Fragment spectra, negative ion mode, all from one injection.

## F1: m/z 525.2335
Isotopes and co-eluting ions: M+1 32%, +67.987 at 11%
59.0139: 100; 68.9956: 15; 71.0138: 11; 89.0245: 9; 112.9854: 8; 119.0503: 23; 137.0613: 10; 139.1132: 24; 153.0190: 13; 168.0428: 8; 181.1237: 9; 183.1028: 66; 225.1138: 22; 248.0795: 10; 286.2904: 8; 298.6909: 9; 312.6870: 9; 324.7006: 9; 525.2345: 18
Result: Ion formula C26H37O11-; adduct and structure open. RT 7.2 min. CE 60.
Peak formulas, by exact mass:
  m/z 59.0139 C2H3O2-
  m/z 71.0138 C3H3O2-
  m/z 89.0245 C3H5O3-
  m/z 119.0503 C8H7O-
  m/z 137.0613 C8H9O2-
  m/z 139.1132 C9H15O-
  m/z 153.0190 C7H5O4-
  m/z 181.1237 C11H17O2-
  m/z 183.1028 C10H15O3-
  m/z 225.1138 C12H17O4-
  m/z 525.2345 C26H37O11- (precursor)

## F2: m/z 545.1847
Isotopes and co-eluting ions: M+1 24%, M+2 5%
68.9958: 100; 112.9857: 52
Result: Ion formula C22H34NaO14-; adduct and structure open. This ion alone may not settle the call. RT 7.1 min. CE 60.
Peak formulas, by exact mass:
  m/z 68.9958 CH2NaO2-
  m/z 112.9857 C2H2NaO4-

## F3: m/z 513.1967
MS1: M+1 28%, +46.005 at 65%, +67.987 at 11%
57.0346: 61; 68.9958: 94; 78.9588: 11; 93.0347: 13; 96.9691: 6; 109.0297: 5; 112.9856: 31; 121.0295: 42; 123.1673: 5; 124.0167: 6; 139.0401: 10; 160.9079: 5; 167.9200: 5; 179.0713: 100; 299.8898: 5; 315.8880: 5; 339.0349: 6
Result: Ion C23H28F3N4O6-; neutral C23H29F3N4O6, RDBE 10; structure open. RT 7.0 min. CE 60.
Peak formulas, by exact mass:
  m/z 57.0346 C3H5O-
  m/z 68.9958 CF3-
  m/z 93.0347 C6H5O-
  m/z 112.9856 C2F3O2-
  m/z 121.0295 C7H5O2-
  m/z 139.0401 C7H7O3-
  m/z 179.0713 C10H11O3-
  m/z 339.0349 C13H6F3N4O4-

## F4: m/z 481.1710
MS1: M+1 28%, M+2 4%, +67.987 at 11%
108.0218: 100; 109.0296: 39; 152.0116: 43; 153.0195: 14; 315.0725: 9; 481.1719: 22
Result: C23H29O11-; most likely C23H30O11 as [M-H]-. No structure assigned. Likely class: Saccharolipids. RT 7.0 min. CE 60.
Peak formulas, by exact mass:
  m/z 108.0218 C6H4O2-•
  m/z 109.0296 C6H5O2-
  m/z 152.0116 C7H4O4-•
  m/z 153.0195 C7H5O4-
  m/z 315.0725 C13H15O9-
  m/z 481.1719 C23H29O11- (precursor)
Candidates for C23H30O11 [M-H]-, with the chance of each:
  15% CC(C)(O)C1CC=C(C(=O)OCC2OC(Oc3ccc(O)c(C(=O)O)c3)C(O)C(O)C2O)CC1 (in silico)
  85% not listed

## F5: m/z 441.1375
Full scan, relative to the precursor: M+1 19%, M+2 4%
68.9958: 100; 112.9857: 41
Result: Ion formula C18H26NaO11-; adduct and structure open. This ion alone may not settle the call. RT 7.2 min. CE 60.
Peak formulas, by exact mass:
  m/z 68.9958 CH2NaO2-
  m/z 112.9857 C2H2NaO4-

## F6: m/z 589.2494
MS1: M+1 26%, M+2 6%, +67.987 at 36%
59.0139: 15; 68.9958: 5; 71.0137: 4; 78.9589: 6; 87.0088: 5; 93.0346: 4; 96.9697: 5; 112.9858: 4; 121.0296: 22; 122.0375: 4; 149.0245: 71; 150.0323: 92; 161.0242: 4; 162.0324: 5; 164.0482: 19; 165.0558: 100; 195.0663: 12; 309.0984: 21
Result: Ion formula probably C27H41O14-. RT 7.2 min. CE 60.
Peak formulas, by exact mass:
  m/z 59.0139 C2H3O2-
  m/z 87.0088 C3H3O3-
  m/z 121.0296 C7H5O2-
  m/z 149.0245 C8H5O3-
  m/z 150.0323 C8H6O3-•
  m/z 161.0242 C9H5O3-
  m/z 164.0482 C9H8O3-•
  m/z 165.0558 C9H9O3-
  m/z 195.0663 C10H11O4-
  m/z 309.0984 C15H17O7-

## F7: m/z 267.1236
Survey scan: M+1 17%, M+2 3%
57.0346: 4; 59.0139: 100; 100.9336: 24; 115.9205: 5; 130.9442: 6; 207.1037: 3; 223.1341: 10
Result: C14H19O5-; most likely C14H20O5 as [M-H]-. No structure assigned. RT 7.0 min. CE 60.
Peak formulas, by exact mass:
  m/z 59.0139 C2H3O2-
  m/z 223.1341 C13H19O3- loss of CO2

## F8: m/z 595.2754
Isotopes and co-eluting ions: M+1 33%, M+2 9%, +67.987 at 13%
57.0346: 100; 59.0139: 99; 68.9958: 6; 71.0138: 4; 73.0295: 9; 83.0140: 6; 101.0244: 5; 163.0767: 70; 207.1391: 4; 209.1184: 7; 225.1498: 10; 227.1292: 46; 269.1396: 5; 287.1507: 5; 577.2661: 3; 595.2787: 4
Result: C30H43O12-; most likely C30H44O12 as [M-H]-. No structure assigned. RT 7.3 min. CE 60.
Peak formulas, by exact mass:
  m/z 57.0346 C3H5O-
  m/z 59.0139 C2H3O2-
  m/z 73.0295 C3H5O2-
  m/z 83.0140 C4H3O2-
  m/z 101.0244 C4H5O3-
  m/z 163.0767 C10H11O2-
  m/z 209.1184 C12H17O3-
  m/z 225.1498 C13H21O3-
  m/z 227.1292 C12H19O4-
  m/z 269.1396 C14H21O5-
  m/z 287.1507 C14H23O6-
  m/z 595.2787 C30H43O12- (precursor)

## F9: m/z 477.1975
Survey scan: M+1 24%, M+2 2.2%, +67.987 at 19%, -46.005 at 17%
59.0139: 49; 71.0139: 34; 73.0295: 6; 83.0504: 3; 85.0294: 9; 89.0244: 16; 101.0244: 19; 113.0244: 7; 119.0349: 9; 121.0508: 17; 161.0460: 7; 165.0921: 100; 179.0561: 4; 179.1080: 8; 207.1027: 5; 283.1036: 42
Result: Ion formula C21H33O12-; adduct and structure open. RT 7.0 min. CE 60.
Peak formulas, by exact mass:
  m/z 59.0139 C2H3O2-
  m/z 71.0139 C3H3O2-
  m/z 73.0295 C3H5O2-
  m/z 85.0294 C4H5O2-
  m/z 89.0244 C3H5O3-
  m/z 101.0244 C4H5O3-
  m/z 113.0244 C5H5O3-
  m/z 119.0349 C4H7O4-
  m/z 121.0508 C4H9O4-
  m/z 161.0460 C6H9O5-
  m/z 165.0921 C10H13O2-
  m/z 179.0561 C6H11O6-
  m/z 179.1080 C11H15O2-
  m/z 207.1027 C12H15O3-
  m/z 283.1036 C10H19O9-

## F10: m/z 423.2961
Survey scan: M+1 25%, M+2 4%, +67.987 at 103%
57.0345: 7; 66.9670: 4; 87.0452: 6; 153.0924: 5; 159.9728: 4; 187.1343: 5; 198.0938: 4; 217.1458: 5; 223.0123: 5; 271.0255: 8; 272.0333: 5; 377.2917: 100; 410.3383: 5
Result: Ion formula C21H43O8-; adduct and structure open. RT 7.3 min. CE 60.
Peak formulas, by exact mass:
  m/z 57.0345 C3H5O-
  m/z 87.0452 C4H7O2-
  m/z 153.0924 C9H13O2-
  m/z 187.1343 C10H19O3-
  m/z 377.2917 C20H41O6- loss of CH2O2

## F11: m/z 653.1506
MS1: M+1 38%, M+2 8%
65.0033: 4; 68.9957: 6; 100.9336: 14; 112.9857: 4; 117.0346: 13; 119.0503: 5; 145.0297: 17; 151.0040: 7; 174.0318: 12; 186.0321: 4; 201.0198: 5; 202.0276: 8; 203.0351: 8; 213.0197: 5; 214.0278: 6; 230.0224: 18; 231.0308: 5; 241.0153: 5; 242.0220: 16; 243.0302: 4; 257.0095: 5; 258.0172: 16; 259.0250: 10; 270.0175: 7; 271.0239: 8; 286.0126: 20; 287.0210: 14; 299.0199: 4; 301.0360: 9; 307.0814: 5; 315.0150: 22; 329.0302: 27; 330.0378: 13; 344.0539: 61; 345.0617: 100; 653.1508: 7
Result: C32H29O15-; most likely C32H30O15 as [M-H]-. No structure assigned. Likely class: Flavonoids. RT 7.0 min. CE 60.
Peak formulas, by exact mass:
  m/z 65.0033 C4HO-
  m/z 117.0346 C8H5O-
  m/z 119.0503 C8H7O-
  m/z 145.0297 C9H5O2-
  m/z 174.0318 C10H6O3-•
  m/z 203.0351 C11H7O4-
  m/z 231.0308 C12H7O5-
  m/z 243.0302 C13H7O5-
  m/z 259.0250 C13H7O6-
  m/z 301.0360 C15H9O7-
  m/z 329.0302 C16H9O8-
  m/z 330.0378 C16H10O8-•
  m/z 344.0539 C17H12O8-•
  m/z 345.0617 C17H13O8-
  m/z 653.1508 C32H29O15- (precursor)
Candidates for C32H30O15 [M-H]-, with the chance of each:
  9% COc1cc(-c2oc3cc(O)cc(O)c3c(=O)c2OC2OC(CO)C(OC(=O)C=Cc3ccc(O)cc3)C(O)C2O)cc(OC)c1O
  8% COc1cc(-c2oc3cc(O)cc(O)c3c(=O)c2OC2OC(COC(=O)C=Cc3ccc(O)cc3)C(O)C(O)C2O)cc(OC)c1O (in silico)
  83% not listed

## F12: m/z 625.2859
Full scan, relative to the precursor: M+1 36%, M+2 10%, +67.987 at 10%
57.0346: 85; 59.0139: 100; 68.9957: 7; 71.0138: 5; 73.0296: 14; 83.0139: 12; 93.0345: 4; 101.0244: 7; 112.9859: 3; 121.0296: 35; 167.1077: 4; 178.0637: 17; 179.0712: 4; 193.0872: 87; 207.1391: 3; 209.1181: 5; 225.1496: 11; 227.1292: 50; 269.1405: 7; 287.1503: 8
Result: Ion formula probably C31H45O13-. RT 7.3 min. CE 60.
Peak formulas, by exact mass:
  m/z 57.0346 C3H5O-
  m/z 59.0139 C2H3O2-
  m/z 71.0138 C3H3O2-
  m/z 73.0296 C3H5O2-
  m/z 83.0139 C4H3O2-
  m/z 93.0345 C6H5O-
  m/z 101.0244 C4H5O3-
  m/z 121.0296 C7H5O2-
  m/z 178.0637 C10H10O3-•
  m/z 179.0712 C10H11O3-
  m/z 193.0872 C11H13O3-
  m/z 209.1181 C12H17O3-
  m/z 225.1496 C13H21O3-
  m/z 227.1292 C12H19O4-
  m/z 269.1405 C14H21O5-
  m/z 287.1503 C14H23O6-

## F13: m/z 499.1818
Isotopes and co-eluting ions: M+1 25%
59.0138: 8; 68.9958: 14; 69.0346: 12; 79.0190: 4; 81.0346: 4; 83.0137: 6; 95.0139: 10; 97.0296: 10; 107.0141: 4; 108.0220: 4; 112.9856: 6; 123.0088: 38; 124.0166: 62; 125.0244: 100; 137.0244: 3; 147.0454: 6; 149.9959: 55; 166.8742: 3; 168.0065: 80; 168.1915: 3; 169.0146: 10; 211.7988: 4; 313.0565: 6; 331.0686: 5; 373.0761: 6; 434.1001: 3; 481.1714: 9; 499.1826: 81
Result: C23H31O12-; most likely C23H32O12 as [M-H]-. No structure assigned. RT 7.2 min. CE 60.
Peak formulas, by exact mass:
  m/z 59.0138 C2H3O2-
  m/z 69.0346 C4H5O-
  m/z 81.0346 C5H5O-
  m/z 83.0137 C4H3O2-
  m/z 95.0139 C5H3O2-
  m/z 97.0296 C5H5O2-
  m/z 124.0166 C6H4O3-•
  m/z 125.0244 C6H5O3-
  m/z 147.0454 C9H7O2-
  m/z 168.0065 C7H4O5-•
  m/z 169.0146 C7H5O5-
  m/z 313.0565 C13H13O9-
  m/z 481.1714 C23H29O11- loss of H2O
  m/z 499.1826 C23H31O12- (precursor)

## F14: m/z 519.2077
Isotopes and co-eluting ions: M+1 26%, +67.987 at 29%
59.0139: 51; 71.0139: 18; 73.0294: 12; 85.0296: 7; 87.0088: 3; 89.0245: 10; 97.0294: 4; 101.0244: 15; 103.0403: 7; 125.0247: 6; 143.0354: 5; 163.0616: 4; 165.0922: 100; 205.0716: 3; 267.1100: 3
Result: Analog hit: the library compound | CC(CCc1ccc(O)cc1)OC1OC(COC2OCC(O)(CO)C2O)C(O)C(O)C1O | [M+HCOO]- | delta +14.0157 | +CH2. Formula C22H34O11, [M+HCOO]-. Suggests one more CH2 (methylated form or homolog). The formula is firmer than the structure. RT 7.1 min. CE 60.
Peak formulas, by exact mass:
  m/z 59.0139 C2H3O2-
  m/z 71.0139 C3H3O2-
  m/z 73.0294 C3H5O2-
  m/z 85.0296 C4H5O2-
  m/z 87.0088 C3H3O3-
  m/z 89.0245 C3H5O3-
  m/z 97.0294 C5H5O2-
  m/z 101.0244 C4H5O3-
  m/z 103.0403 C4H7O3-
  m/z 125.0247 C6H5O3-
  m/z 143.0354 C6H7O4-
  m/z 165.0922 C10H13O2-

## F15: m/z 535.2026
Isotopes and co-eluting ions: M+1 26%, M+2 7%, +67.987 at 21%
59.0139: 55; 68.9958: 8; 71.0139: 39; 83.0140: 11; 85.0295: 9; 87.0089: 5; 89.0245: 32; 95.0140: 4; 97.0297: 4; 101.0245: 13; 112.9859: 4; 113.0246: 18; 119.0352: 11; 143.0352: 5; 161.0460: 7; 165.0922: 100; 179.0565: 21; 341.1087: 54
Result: C23H35O14-; most likely C22H34O12 as [M+HCOO]-. No structure assigned. RT 7.1 min. CE 60.
Peak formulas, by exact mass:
  m/z 59.0139 C2H3O2-
  m/z 71.0139 C3H3O2-
  m/z 83.0140 C4H3O2-
  m/z 85.0295 C4H5O2-
  m/z 87.0089 C3H3O3-
  m/z 89.0245 C3H5O3-
  m/z 101.0245 C4H5O3-
  m/z 113.0246 C5H5O3-
  m/z 119.0352 C4H7O4-
  m/z 143.0352 C6H7O4-
  m/z 161.0460 C6H9O5-
  m/z 165.0922 C10H13O2-
  m/z 179.0565 C6H11O6-
  m/z 341.1087 C12H21O11-

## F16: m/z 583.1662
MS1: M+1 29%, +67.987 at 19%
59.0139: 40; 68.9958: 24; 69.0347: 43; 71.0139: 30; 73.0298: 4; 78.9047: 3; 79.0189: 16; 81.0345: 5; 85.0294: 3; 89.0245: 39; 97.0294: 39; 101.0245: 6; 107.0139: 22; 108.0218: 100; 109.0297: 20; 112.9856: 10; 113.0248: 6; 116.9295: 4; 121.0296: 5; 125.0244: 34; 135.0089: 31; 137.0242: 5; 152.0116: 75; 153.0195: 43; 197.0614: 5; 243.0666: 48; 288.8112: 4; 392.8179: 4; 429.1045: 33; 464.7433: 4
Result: C26H31O15-; most likely C25H30O13 as [M+HCOO]-. No structure assigned. RT 7.1 min. CE 60.
Peak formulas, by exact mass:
  m/z 59.0139 C2H3O2-
  m/z 69.0347 C4H5O-
  m/z 71.0139 C3H3O2-
  m/z 73.0298 C3H5O2-
  m/z 79.0189 C5H3O-
  m/z 81.0345 C5H5O-
  m/z 89.0245 C3H5O3-
  m/z 97.0294 C5H5O2-
  m/z 101.0245 C4H5O3-
  m/z 108.0218 C6H4O2-•
  m/z 109.0297 C6H5O2-
  m/z 113.0248 C5H5O3-
  m/z 121.0296 C7H5O2-
  m/z 125.0244 C6H5O3-
  m/z 137.0242 C7H5O3-
  m/z 152.0116 C7H4O4-•
  m/z 153.0195 C7H5O4-
  m/z 197.0614 C13H9O2-
  m/z 243.0666 C14H11O4-
  m/z 429.1045 C18H21O12-
Candidates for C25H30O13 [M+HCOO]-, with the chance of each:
  15% O=C(OCc1ccccc1)c1cc(O)ccc1OC1OC(COC2OCC(O)C(O)C2O)C(O)C(O)C1O (in silico)
  85% not listed

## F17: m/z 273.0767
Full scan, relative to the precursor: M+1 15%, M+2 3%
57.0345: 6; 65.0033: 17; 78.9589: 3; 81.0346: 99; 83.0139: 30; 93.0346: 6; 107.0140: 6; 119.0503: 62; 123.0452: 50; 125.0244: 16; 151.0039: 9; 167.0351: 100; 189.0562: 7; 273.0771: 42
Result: Putatively phloretin (C15H14O5, [M-H]-): c1(C(=O)CCc2ccc(O)cc2)c(O)cc(O)cc1O. RT 7.1 min. CE 60.
Peak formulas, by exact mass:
  m/z 57.0345 C3H5O-
  m/z 65.0033 C4HO-
  m/z 81.0346 C5H5O-
  m/z 83.0139 C4H3O2-
  m/z 93.0346 C6H5O- (piece *c1ccc(O)cc1)
  m/z 119.0503 C8H7O- (piece *CCc1ccc(O)cc1)
  m/z 123.0452 C7H7O2-
  m/z 125.0244 C6H5O3- (piece *c1c(O)cc(O)cc1O)
  m/z 167.0351 C8H7O4- (piece *CC(=O)c1c(O)cc(O)cc1O)
  m/z 189.0562 C11H9O3- loss of C4H4O2
  m/z 273.0771 C15H13O5- (precursor)

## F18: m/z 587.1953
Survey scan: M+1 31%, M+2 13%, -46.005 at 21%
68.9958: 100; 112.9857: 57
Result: Ion formula C24H36NaO15-; adduct and structure open. This ion alone may not settle the call. RT 7.0 min. CE 60.
Peak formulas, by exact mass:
  m/z 68.9958 CH2NaO2-
  m/z 112.9857 C2H2NaO4-

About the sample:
Mass spectrometer: Thermo Q Exactive Orbitrap
Preparation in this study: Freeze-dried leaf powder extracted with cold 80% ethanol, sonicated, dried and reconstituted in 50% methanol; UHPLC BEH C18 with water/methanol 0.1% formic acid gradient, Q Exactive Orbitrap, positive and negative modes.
Run type: pooled QC
Method: negative mode
Sample: material: Plant; chromatography: Reversed phase; ACQUITY UPLC BEH C18 (100 x 2.1mm,1.7um)
Study: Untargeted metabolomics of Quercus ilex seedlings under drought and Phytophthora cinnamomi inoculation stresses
